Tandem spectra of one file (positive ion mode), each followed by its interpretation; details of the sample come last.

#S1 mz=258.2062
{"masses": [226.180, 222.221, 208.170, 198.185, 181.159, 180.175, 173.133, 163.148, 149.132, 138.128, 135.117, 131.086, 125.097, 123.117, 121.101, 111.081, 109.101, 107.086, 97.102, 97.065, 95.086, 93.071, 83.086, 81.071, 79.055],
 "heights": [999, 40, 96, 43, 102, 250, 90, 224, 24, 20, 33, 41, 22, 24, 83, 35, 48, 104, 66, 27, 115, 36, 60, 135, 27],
 "label": ["C13H24NO2+", "", "C13H22NO+", "C12H24NO+", "C12H21O+", "C12H22N+", "C13H17+", "C12H19+", "", "", "", "C10H11+", "", "", "C9H13+", "", "C8H13+", "C8H11+", "C7H13+", "", "C7H11+", "", "C6H11+", "C6H9+", ""]}
-> The ion is C14H28NO3+. Likely class: Fatty Acyls. Estimated probability 1.00. tR 9.1 min.

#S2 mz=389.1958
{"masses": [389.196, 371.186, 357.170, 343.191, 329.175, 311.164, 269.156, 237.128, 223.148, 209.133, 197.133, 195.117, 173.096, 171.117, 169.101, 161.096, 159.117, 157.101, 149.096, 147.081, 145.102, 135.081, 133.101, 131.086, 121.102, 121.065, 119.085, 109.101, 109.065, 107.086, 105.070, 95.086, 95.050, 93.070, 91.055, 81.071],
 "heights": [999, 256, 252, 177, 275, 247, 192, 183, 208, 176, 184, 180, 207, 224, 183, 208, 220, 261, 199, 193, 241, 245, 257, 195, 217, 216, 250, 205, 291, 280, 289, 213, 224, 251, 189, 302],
 "label": ["precursor", "C22H27O5+", "C21H25O5+", "C21H27O4+", "C20H25O4+", "C20H23O3+", "", "C17H17O+", "C17H19+", "C16H17+", "C15H17+", "C15H15+", "C12H13O+", "C13H15+", "C13H13+", "C11H13O+", "C12H15+", "C12H13+", "C10H13O+", "C10H11O+", "", "C9H11O+", "", "C10H11+", "C9H13+", "C8H9O+", "C9H11+", "C8H13+", "C7H9O+", "C8H11+", "C8H9+", "C7H11+", "C6H7O+", "C7H9+", "C7H7+", "C6H9+"]}
-> The ion is C22H29O6+. Estimated probability 1.00. tR 9.0 min.

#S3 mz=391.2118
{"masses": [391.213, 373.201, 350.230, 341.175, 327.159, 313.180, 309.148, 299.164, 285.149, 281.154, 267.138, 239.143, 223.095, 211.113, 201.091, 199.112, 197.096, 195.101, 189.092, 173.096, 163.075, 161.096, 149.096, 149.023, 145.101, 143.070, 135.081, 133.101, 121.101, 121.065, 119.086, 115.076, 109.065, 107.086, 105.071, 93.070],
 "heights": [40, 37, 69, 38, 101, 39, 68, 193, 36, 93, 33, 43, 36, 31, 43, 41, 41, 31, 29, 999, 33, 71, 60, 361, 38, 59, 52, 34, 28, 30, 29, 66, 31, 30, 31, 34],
 "label": ["precursor", "", "", "", "", "", "", "", "", "C19H21O2+", "", "C17H19O+", "", "", "C13H13O2+", "C14H15O+", "C14H13O+", "", "", "C12H13O+", "", "C11H13O+", "C10H13O+", "C8H5O3+", "", "C7H11O3+", "C9H11O+", "", "", "", "", "C6H11O2+", "", "", "", ""]}
-> The ion is C22H31O6+. Estimated probability 0.99. tR 8.9 min.

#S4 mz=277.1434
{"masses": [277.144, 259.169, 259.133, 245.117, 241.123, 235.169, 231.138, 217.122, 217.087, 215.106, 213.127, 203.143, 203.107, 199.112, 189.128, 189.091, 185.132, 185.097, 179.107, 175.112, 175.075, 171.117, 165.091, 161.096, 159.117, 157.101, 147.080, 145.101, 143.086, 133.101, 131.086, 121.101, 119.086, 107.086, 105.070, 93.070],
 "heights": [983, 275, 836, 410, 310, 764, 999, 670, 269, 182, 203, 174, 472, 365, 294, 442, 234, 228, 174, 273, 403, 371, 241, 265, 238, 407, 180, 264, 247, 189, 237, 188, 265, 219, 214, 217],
 "label": ["precursor", "", "C16H19O3+", "C15H17O3+", "C16H17O2+", "", "C15H19O2+", "C14H17O2+", "C13H13O3+", "", "C15H17O+", "C14H19O+", "C13H15O2+", "C14H15O+", "C13H17O+", "C12H13O2+", "C14H17+", "C13H13O+", "C11H15O2+", "C12H15O+", "C11H11O2+", "C13H15+", "C10H13O2+", "C11H13O+", "C12H15+", "C12H13+", "C10H11O+", "", "C11H11+", "", "C10H11+", "C9H13+", "C9H11+", "C8H11+", "C8H9+", "C7H9+"]}
-> The ion is C16H21O4+. Estimated probability 1.00. tR 9.1 min.

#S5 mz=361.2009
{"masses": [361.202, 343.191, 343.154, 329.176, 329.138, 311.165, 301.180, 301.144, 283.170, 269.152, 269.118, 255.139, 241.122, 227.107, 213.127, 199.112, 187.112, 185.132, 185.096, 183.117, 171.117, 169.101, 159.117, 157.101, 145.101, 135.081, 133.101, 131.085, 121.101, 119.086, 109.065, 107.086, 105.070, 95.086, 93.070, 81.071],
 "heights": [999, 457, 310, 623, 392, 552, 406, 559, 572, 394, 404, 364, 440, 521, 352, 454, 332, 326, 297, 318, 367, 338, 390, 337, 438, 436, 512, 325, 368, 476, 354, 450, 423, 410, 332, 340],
 "label": ["precursor", "C21H27O4+", "", "C20H25O4+", "", "C20H23O3+", "C19H25O3+", "C18H21O4+", "C19H23O2+", "", "", "C17H19O2+", "C16H17O2+", "C15H15O2+", "", "C14H15O+", "C13H15O+", "C14H17+", "C13H13O+", "C14H15+", "C13H15+", "C13H13+", "C12H15+", "C12H13+", "", "C9H11O+", "", "C10H11+", "C9H13+", "C9H11+", "C7H9O+", "C8H11+", "C8H9+", "C7H11+", "C7H9+", "C6H9+"]}
-> The ion is C21H29O5+. Estimated probability 0.99. tR 9.2 min.

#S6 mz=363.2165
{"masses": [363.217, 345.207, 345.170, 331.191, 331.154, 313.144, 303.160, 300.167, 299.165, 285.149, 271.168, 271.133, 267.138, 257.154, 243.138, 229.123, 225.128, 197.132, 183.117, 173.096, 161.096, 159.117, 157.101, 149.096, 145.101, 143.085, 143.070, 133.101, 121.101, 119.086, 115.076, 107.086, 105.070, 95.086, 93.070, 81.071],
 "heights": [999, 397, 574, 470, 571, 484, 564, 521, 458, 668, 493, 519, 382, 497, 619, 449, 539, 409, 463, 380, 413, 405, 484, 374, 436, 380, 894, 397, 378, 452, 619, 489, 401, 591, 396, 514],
 "label": ["precursor", "C21H29O4+", "", "C20H27O4+", "", "", "C18H23O4+", "", "C19H23O3+", "C18H21O3+", "", "", "C18H19O2+", "C17H21O2+", "C16H19O2+", "C15H17O2+", "", "C15H17+", "C14H15+", "C12H13O+", "C11H13O+", "C12H15+", "C12H13+", "C10H13O+", "", "C11H11+", "C7H11O3+", "", "C9H13+", "C9H11+", "C6H11O2+", "C8H11+", "C8H9+", "C7H11+", "C7H9+", "C6H9+"]}
-> The ion is C21H31O5+. Estimated probability 1.00. tR 9.1 min.

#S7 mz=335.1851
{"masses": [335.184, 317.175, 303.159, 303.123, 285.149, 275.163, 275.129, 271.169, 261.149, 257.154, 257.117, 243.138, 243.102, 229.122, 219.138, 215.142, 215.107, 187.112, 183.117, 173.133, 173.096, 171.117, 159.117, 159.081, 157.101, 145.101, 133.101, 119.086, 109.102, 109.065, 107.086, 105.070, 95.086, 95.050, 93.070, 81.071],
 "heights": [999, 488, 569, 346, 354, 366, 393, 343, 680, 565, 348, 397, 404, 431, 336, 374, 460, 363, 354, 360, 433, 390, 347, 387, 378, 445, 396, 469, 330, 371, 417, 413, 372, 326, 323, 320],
 "label": ["precursor", "C19H25O4+", "C18H23O4+", "", "C18H21O3+", "", "C16H19O4+", "C18H23O2+", "C16H21O3+", "C17H21O2+", "C16H17O3+", "C16H19O2+", "", "C15H17O2+", "C14H19O2+", "", "C14H15O2+", "C13H15O+", "C14H15+", "C13H17+", "C12H13O+", "C13H15+", "C12H15+", "C11H11O+", "C12H13+", "", "", "C9H11+", "C8H13+", "C7H9O+", "C8H11+", "C8H9+", "C7H11+", "C6H7O+", "C7H9+", "C6H9+"]}
-> The ion is C19H27O5+. Estimated probability 1.00. tR 8.9 min.

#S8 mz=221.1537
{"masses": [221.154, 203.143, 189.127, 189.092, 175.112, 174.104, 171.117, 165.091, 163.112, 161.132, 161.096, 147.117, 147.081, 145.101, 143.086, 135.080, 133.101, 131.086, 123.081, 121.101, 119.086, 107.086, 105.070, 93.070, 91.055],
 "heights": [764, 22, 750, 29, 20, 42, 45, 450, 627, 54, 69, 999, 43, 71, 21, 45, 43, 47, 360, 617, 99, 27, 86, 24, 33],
 "label": ["precursor", "", "C13H17O+", "", "", "", "C13H15+", "C10H13O2+", "C11H15O+", "C12H17+", "C11H13O+", "C11H15+", "C10H11O+", "", "", "C9H11O+", "", "C10H11+", "C8H11O+", "C9H13+", "C9H11+", "", "C8H9+", "", ""]}
-> The ion is C14H21O2+. Estimated probability 1.00. tR 8.9 min.

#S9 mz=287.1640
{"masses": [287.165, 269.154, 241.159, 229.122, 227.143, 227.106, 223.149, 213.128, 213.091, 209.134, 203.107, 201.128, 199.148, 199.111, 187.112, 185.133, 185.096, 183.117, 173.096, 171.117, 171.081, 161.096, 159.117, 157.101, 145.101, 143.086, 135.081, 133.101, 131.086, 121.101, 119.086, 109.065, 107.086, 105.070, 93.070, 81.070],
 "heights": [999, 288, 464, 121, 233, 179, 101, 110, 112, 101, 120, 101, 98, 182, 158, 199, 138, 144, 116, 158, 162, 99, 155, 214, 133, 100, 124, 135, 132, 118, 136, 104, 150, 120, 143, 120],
 "label": ["precursor", "C18H21O2+", "C17H21O+", "C15H17O2+", "C16H19O+", "", "C17H19+", "C15H17O+", "C14H13O2+", "C16H17+", "C13H15O2+", "C14H17O+", "C15H19+", "C14H15O+", "C13H15O+", "C14H17+", "C13H13O+", "C14H15+", "C12H13O+", "C13H15+", "C12H11O+", "C11H13O+", "C12H15+", "C12H13+", "", "C11H11+", "C9H11O+", "", "C10H11+", "C9H13+", "C9H11+", "C7H9O+", "C8H11+", "C8H9+", "C7H9+", "C6H9+"]}
-> The ion is C18H23O3+. Estimated probability 1.00. tR 9.1 min.

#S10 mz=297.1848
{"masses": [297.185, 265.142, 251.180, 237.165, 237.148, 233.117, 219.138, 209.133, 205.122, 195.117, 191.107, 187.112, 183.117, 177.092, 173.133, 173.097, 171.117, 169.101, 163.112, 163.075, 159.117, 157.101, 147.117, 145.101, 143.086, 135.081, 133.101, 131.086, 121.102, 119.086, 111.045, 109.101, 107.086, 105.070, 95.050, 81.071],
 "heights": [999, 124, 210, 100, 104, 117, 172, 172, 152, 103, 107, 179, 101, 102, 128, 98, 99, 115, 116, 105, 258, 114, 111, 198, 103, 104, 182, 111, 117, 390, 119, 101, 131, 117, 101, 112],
 "label": ["precursor", "", "C19H23+", "C18H21+", "", "", "", "C16H17+", "C13H17O2+", "C15H15+", "C12H15O2+", "C13H15O+", "C14H15+", "C11H13O2+", "C13H17+", "C12H13O+", "C13H15+", "C13H13+", "C11H15O+", "C10H11O2+", "C12H15+", "C12H13+", "C11H15+", "", "C11H11+", "C9H11O+", "", "C10H11+", "C9H13+", "C9H11+", "C6H7O2+", "C8H13+", "C8H11+", "C8H9+", "C6H7O+", "C6H9+"]}
-> The ion is C20H25O2+. Estimated probability 1.00. tR 9.1 min.

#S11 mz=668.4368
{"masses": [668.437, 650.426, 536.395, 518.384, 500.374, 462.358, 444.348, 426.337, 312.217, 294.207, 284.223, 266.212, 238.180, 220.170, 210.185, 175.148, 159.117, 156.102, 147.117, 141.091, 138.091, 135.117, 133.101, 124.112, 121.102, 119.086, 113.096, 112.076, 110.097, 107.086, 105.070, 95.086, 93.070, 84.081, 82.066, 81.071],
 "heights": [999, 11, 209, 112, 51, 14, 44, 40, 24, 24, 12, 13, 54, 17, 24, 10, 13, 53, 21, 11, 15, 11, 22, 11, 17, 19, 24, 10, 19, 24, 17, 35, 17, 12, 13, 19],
 "label": ["precursor", "", "C31H54NO6+", "C31H52NO5+", "C31H50NO4+", "C28H48NO4+", "C28H46NO3+", "C28H44NO2+", "C17H30NO4+", "C17H28NO3+", "C16H30NO3+", "C16H28NO2+", "C14H24NO2+", "C14H22NO+", "", "C13H19+", "C12H15+", "C8H14NO2+", "C11H15+", "C8H13O2+", "C8H12NO+", "C10H15+", "", "C8H14N+", "C9H13+", "C9H11+", "C7H13O+", "C6H10NO+", "C7H12N+", "C8H11+", "C8H9+", "C7H11+", "C7H9+", "C5H10N+", "C5H8N+", "C6H9+"]}
-> Ion formula probably C36H62NO10+. Estimated probability 0.75. tR 9.1 min.

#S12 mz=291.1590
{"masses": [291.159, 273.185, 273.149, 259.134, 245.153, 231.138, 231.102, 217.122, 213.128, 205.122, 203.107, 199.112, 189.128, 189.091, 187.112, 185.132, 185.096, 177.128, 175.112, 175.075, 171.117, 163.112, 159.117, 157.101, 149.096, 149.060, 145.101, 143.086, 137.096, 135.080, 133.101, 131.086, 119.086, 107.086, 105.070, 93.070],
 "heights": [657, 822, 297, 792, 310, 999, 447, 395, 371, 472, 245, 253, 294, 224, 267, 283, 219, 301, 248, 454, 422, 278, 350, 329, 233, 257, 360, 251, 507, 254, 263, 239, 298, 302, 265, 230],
 "label": ["precursor", "", "C17H21O3+", "C16H19O3+", "", "C15H19O2+", "C14H15O3+", "", "C15H17O+", "C13H17O2+", "C13H15O2+", "C14H15O+", "C13H17O+", "C12H13O2+", "C13H15O+", "C14H17+", "C13H13O+", "C12H17O+", "C12H15O+", "C11H11O2+", "C13H15+", "C11H15O+", "C12H15+", "C12H13+", "C10H13O+", "C9H9O2+", "", "C11H11+", "C9H13O+", "C9H11O+", "", "C10H11+", "C9H11+", "C8H11+", "C8H9+", "C7H9+"]}
-> The ion is C17H23O4+. Estimated probability 1.00. tR 9.1 min.

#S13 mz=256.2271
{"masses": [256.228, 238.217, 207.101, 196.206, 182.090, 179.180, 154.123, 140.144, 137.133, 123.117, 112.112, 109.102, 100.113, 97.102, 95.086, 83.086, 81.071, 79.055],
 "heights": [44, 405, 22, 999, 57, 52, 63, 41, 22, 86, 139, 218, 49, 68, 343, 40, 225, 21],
 "label": ["precursor", "C15H28NO+", "", "C13H26N+", "", "C13H23+", "C9H16NO+", "C9H18N+", "", "C9H15+", "C7H14N+", "C8H13+", "C6H14N+", "C7H13+", "C7H11+", "", "C6H9+", ""]}
-> The ion is C15H30NO2+. Estimated probability 1.00. tR 9.1 min.

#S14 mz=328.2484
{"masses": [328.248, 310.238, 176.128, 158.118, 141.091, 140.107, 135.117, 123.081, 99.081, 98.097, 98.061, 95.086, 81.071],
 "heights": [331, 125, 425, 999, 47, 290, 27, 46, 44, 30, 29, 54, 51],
 "label": ["precursor", "C18H32NO3+", "C8H18NO3+", "C8H16NO2+", "", "C8H14NO+", "C10H15+", "C8H11O+", "", "", "", "", ""]}
-> [M+H]+ of C18H33NO4; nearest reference CC(C)CC1NC(=O)CCCCCCCC(C)OC(=O)CC1O, or a close isomer. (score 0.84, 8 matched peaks). tR 8.9 min.

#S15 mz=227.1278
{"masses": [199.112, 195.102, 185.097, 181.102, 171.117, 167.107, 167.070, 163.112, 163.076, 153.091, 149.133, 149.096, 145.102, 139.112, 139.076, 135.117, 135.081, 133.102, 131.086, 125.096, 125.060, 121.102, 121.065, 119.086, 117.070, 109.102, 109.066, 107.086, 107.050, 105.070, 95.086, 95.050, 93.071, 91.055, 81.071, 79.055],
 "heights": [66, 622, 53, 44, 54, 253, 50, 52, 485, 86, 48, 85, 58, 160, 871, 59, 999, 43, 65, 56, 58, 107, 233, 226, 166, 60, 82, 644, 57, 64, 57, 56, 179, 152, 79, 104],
 "label": ["", "C11H15O3+", "", "", "", "C10H15O2+", "C9H11O3+", "C11H15O+", "C10H11O2+", "C9H13O2+", "C11H17+", "C10H13O+", "", "C9H15O+", "C8H11O2+", "C10H15+", "C9H11O+", "", "C10H11+", "C8H13O+", "C7H9O2+", "C9H13+", "C8H9O+", "C9H11+", "C9H9+", "C8H13+", "C7H9O+", "C8H11+", "C7H7O+", "C8H9+", "C7H11+", "C6H7O+", "C7H9+", "C7H7+", "C6H9+", "C6H7+"]}
-> Ion C12H19O4+, likely [M+H]+ of C12H18O4; structure open. Estimated probability 0.86. tR 9.0 min.

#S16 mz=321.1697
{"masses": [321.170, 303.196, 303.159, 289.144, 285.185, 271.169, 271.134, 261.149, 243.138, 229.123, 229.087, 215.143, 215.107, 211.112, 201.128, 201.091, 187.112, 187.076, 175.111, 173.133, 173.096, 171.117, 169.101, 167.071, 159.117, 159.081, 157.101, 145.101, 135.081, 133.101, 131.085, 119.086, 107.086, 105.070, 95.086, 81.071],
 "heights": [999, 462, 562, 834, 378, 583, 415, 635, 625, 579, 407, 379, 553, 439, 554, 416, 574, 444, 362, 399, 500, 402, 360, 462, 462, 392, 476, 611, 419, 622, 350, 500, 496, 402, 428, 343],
 "label": ["precursor", "", "C18H23O4+", "C17H21O4+", "", "", "C17H19O3+", "C16H21O3+", "C16H19O2+", "C15H17O2+", "", "C15H19O+", "C14H15O2+", "C15H15O+", "C14H17O+", "C13H13O2+", "C13H15O+", "C12H11O2+", "C12H15O+", "C13H17+", "C12H13O+", "C13H15+", "C13H13+", "C9H11O3+", "C12H15+", "C11H11O+", "C12H13+", "", "C9H11O+", "", "C10H11+", "C9H11+", "C8H11+", "C8H9+", "C7H11+", "C6H9+"]}
-> The ion is C18H25O5+. Estimated probability 0.99. tR 9.0 min.

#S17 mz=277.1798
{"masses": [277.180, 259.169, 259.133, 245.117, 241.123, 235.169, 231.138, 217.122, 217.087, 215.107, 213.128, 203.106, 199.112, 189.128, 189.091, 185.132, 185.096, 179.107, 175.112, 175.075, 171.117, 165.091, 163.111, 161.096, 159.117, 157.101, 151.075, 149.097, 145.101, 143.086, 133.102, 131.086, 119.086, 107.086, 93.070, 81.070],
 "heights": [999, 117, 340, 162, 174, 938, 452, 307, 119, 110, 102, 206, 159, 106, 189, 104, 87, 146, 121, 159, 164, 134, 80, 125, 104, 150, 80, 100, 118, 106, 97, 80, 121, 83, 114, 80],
 "label": ["precursor", "C17H23O2+", "", "", "", "C15H23O2+", "C15H19O2+", "C14H17O2+", "", "C14H15O2+", "C15H17O+", "C13H15O2+", "C14H15O+", "C13H17O+", "C12H13O2+", "C14H17+", "", "C11H15O2+", "C12H15O+", "C11H11O2+", "C13H15+", "C10H13O2+", "C11H15O+", "C11H13O+", "C12H15+", "C12H13+", "C9H11O2+", "C10H13O+", "", "C11H11+", "", "C10H11+", "C9H11+", "C8H11+", "C7H9+", "C6H9+"]}
-> The ion is C17H25O3+. Estimated probability 0.99. tR 9.0 min.

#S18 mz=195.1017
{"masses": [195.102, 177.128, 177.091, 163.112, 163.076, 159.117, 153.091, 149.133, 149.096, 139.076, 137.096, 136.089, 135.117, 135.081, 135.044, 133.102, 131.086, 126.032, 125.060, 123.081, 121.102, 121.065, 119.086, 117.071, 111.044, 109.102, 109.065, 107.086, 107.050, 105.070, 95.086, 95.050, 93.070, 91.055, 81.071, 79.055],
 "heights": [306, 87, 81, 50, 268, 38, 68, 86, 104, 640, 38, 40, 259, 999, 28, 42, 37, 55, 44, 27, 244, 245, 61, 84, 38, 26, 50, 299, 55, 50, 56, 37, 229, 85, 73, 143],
 "label": ["precursor", "", "C11H13O2+", "", "C10H11O2+", "", "C9H13O2+", "", "C10H13O+", "C8H11O2+", "", "", "", "C9H11O+", "", "", "", "", "C7H9O2+", "", "C9H13+", "C8H9O+", "C9H11+", "C9H9+", "", "", "C7H9O+", "C8H11+", "C7H7O+", "C8H9+", "C7H11+", "", "C7H9+", "C7H7+", "C6H9+", "C6H7+"]}
-> The ion is C11H15O3+. Estimated probability 0.99. Co-elutes with S15, which gives this ion as a fragment: possibly formed in the source. tR 9.0 min.

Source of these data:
Source given for the study: environmental samples
Mass spectrometer: Q Exactive
Study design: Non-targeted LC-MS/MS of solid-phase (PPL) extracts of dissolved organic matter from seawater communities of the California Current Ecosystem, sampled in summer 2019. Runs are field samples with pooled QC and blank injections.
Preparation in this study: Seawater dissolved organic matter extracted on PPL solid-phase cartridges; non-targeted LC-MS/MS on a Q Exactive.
Extract: PPL solid-phase extraction
Setting: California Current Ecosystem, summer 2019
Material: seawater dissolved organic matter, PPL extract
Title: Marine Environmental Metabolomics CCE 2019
